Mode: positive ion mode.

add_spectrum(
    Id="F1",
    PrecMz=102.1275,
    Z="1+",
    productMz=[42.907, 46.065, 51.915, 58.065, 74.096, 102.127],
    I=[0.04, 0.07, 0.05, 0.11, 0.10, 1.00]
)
Composition C6H16N+; not identified further. Estimated probability 1.00. Observed at 14.7 min. Collision energy 50.

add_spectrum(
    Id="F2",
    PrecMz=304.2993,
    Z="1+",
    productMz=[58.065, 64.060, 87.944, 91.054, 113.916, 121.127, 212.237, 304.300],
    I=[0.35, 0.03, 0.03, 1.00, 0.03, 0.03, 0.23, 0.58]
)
Composition C21H38N+; not identified further. Estimated probability 1.00. Observed at 14.7 min. Collision energy 50.

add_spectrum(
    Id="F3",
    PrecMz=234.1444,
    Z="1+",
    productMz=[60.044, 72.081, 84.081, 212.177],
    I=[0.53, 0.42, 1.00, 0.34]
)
Ion C9H20N3O4+, likely [M+H]+ of C9H19N3O4; structure open. Estimated probability 0.97. Observed at 14.7 min. Collision energy 50.
Chance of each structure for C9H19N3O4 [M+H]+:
- Lysyl-serine, NCCCCC(N)C(=O)NC(CO)C(=O)O, p=0.13
- Seryl-lysine, NCCCCC(NC(=O)C(N)CO)C(=O)O, p=0.11
- something else, p=0.76

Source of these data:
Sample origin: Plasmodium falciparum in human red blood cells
Mass spectrometer: Thermo Orbitrap Exploris 240
Run details: treatment: vehicle (DMSO); strain: PfD7-GFP; time: 8 h; material: red blood cells; health: infected; chromatography: HILIC; Atlantis Premier BEH Z-HILIC (100 x 2.1mm, 1.7um)
Study: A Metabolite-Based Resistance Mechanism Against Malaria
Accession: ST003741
